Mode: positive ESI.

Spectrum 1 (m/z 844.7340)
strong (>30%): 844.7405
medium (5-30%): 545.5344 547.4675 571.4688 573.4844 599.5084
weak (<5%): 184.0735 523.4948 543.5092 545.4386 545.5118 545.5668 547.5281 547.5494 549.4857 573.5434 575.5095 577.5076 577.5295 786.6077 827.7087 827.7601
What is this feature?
Composition C51H99NNaO6+; not identified further. This ion alone may not settle the call. Estimated probability 0.98. RT 659 s.
Annotated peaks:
  543.5092 = C35H68NaO2+
  545.5118 = C33H69O5+
  547.4675 = C33H64NaO4+
  571.4688 = C35H64NaO4+
  573.4844 = C35H66NaO4+
  573.5434 = C35H73O5+
  827.7087 = C51H96NaO6+
  844.7405 = precursor

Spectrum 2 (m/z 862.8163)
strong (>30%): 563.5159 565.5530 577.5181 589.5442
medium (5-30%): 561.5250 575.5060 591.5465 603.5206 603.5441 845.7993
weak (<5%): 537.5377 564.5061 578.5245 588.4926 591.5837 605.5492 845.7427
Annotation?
Composition C55H108NO5+; not identified further. Class: Glycerolipids. Estimated probability 0.95. RT 659 s.
Annotated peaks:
  561.5250 = C37H69O3+
  565.5530 = C37H73O3+
  577.5181 = C37H69O4+
  589.5442 = C38H71NO3+•
  845.7993 = C55H105O5+

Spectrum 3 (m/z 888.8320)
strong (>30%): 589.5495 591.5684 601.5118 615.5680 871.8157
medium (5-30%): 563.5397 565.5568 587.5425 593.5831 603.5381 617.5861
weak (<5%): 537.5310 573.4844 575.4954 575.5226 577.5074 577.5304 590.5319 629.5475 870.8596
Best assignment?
Best ion formula, uncertain: C57H110NO5+. RT 660 s.
Annotated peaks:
  563.5397 = C37H71O3+
  565.5568 = C37H73O3+
  587.5425 = C39H71O3+
  591.5684 = C39H75O3+
  603.5381 = C39H71O4+
  615.5680 = C41H75O3+
  617.5861 = C41H77O3+
  871.8157 = C57H107O5+

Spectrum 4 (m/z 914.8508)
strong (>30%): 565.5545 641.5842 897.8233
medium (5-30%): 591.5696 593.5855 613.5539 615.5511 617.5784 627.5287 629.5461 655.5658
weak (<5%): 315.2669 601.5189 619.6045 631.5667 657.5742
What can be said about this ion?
Best ion formula, uncertain: C59H112NO5+. RT 665 s.
Annotated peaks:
  315.2669 = C22H35O+
  565.5545 = C37H73O3+
  591.5696 = C39H75O3+
  593.5855 = C39H77O3+
  601.5189 = C39H69O4+
  613.5539 = C41H73O3+
  631.5667 = C41H75O4+
  641.5842 = C43H77O3+
  897.8233 = C59H109O5+

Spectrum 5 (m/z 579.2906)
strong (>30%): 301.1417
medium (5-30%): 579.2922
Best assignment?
Composition C32H44NaO8+; not identified further. Estimated probability 0.93. RT 670 s.
Annotated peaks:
  301.1417 = C16H22NaO4+
  579.2922 = precursor

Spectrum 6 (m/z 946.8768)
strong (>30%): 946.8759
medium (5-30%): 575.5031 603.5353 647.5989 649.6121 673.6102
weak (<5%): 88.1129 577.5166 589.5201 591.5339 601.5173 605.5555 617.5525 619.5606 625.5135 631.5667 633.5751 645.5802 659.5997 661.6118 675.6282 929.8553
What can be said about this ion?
Composition C60H116NO6+; not identified further. Estimated probability 1.00. RT 671 s.
Annotated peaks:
  575.5031 = C37H67O4+
  577.5166 = C37H69O4+
  589.5201 = C38H69O4+
  591.5339 = C38H71O4+
  603.5353 = C39H71O4+
  617.5525 = C40H73O4+
  631.5667 = C41H75O4+
  645.5802 = C42H77O4+
  647.5989 = C42H79O4+
  649.6121 = C42H81O4+
  659.5997 = C43H79O4+
  661.6118 = C43H81O4+
  673.6102 = C44H81O4+
  675.6282 = C44H83O4+
  946.8759 = precursor

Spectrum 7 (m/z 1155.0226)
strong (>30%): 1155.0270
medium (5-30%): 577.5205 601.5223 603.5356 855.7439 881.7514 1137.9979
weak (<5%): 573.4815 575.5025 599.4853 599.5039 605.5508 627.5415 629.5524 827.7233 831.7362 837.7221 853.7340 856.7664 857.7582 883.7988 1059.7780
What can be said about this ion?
Composition C73H136NO8+; not identified further. Class: Glycerolipids. Estimated probability 0.99. RT 671 s.
Annotated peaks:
  855.7439 = C55H99O6+
  857.7582 = C55H101O6+
  881.7514 = C56H99NO6+•
  883.7988 = C54H107O8+
  1137.9979 = C73H133O8+
  1155.0270 = precursor

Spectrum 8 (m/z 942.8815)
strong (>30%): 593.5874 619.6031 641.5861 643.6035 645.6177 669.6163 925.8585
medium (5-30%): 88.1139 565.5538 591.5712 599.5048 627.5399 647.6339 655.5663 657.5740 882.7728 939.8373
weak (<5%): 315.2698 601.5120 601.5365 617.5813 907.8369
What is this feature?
Best ion formula, uncertain: C61H116NO5+. RT 676 s.
Annotated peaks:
  315.2698 = C22H35O+
  565.5538 = C37H73O3+
  591.5712 = C39H75O3+
  593.5874 = C39H77O3+
  619.6031 = C41H79O3+
  641.5861 = C43H77O3+
  643.6035 = C43H79O3+
  645.6177 = C43H81O3+
  647.6339 = C43H83O3+
  669.6163 = C45H81O3+
  925.8585 = C61H113O5+

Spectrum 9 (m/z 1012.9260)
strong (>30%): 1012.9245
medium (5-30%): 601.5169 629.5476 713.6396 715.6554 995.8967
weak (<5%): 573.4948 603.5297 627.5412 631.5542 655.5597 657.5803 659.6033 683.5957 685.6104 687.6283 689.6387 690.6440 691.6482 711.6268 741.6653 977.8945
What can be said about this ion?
Lipid: TG 62:4 (C65H118O6, [M+NH4]+). Only the total of carbons and double bonds is known. RT 678 s.
Annotated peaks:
  601.5169 = C39H69O4+
  629.5476 = C41H73O4+
  657.5803 = C43H77O4+
  683.5957 = C45H79O4+
  685.6104 = C45H81O4+
  687.6283 = C45H83O4+
  711.6268 = C47H83O4+
  977.8945 = C65H117O5+
  995.8967 = C65H119O6+
  1012.9245 = precursor

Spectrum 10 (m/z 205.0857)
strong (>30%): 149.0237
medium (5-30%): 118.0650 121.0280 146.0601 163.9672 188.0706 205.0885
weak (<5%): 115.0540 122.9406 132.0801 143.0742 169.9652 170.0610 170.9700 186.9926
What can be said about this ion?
Composition C12H13O3+; not identified further. Estimated probability 0.98. RT 680 s.
Annotated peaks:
  121.0280 = C7H5O2+
  149.0237 = C8H5O3+

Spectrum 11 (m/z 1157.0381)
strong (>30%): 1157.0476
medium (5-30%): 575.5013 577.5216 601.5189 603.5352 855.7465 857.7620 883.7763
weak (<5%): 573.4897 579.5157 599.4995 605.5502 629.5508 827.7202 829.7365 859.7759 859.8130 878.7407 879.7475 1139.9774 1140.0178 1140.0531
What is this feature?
Likely formula C73H134O8 ([M+NH4]+, ion C73H138NO8+). Estimated probability 0.96. RT 681 s.
Possible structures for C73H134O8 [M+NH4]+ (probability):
  CCCCCC=CCC=CCCCCCCCC(=O)OC(COC(=O)CCCCCCCC=CCCCCCCCC)COC(=O)CCCCCC(CCCCCCCCCCC)OC(=O)CCCCCCCCCCCCCCC (in silico) (0.06)
  CCCCCC=CCC=CCCCCCCCC(=O)OC(COC(=O)CCCCCCCC=CCCCCCCCC)COC(=O)CCCCCCCC(CCCCCCCCC)OC(=O)CCCCCCCCCCCCCCC (in silico) (0.05)
  CCCCCC=CCC=CCCCCCCCC(=O)OC(COC(=O)CCCCCCCC=CCCCCCCCC)COC(=O)CCCC(CCCCCCCCCCCCC)OC(=O)CCCCCCCCCCCCCCC (in silico) (0.03)
  something else (0.86)
Annotated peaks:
  855.7465 = C55H99O6+
  857.7620 = C55H101O6+
  859.7759 = C55H103O6+
  878.7407 = C53H100NO8+
  883.7763 = C57H103O6+
  1140.0178 = C73H135O8+
  1157.0476 = precursor

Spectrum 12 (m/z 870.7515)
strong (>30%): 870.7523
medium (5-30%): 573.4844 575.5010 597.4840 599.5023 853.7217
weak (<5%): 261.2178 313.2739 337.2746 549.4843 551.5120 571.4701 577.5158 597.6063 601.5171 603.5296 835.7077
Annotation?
Composition C53H101NNaO6+; not identified further. This ion alone may not settle the call. Estimated probability 0.96. RT 683 s.
Annotated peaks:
  261.2178 = C16H30NaO+
  549.4843 = C33H66NaO4+
  571.4701 = C35H64NaO4+
  573.4844 = C35H66NaO4+
  577.5158 = C35H70NaO4+
  597.4840 = C37H66NaO4+
  599.5023 = C37H68NaO4+
  853.7217 = C53H98NaO6+
  870.7523 = precursor

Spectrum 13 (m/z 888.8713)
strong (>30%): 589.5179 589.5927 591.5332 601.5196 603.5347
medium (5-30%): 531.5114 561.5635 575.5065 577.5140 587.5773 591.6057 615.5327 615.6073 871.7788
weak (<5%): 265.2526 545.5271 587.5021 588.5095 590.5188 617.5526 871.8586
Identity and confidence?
No confident match or formula. RT 699 s.

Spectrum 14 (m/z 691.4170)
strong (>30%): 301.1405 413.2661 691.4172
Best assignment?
Composition C40H60NaO8+; not identified further. Estimated probability 0.94. RT 713 s.
Annotated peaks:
  301.1405 = C16H22NaO4+
  413.2661 = C24H38NaO4+
  691.4172 = precursor

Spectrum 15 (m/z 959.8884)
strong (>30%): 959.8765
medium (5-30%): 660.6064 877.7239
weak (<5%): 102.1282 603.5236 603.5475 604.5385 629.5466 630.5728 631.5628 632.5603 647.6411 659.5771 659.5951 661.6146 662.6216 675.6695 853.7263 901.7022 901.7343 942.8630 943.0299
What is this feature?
No confident match or formula. RT 740 s.

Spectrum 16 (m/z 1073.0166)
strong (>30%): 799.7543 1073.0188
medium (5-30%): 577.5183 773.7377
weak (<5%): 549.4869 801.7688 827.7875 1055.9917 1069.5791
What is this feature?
Best ion formula, uncertain: C69H134NO6+. RT 750 s.
Annotated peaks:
  773.7377 = C51H97O4+
  799.7543 = C53H99O4+
  801.7688 = C53H101O4+
  827.7875 = C55H103O4+
  1055.9917 = C69H131O6+
  1073.0188 = precursor

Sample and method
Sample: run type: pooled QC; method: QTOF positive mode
Study: Metabolomics Workbench ST000683 - GNPS - Untargeted Lipidomics for hepatic lipid profile wild type versus knockout
MassIVE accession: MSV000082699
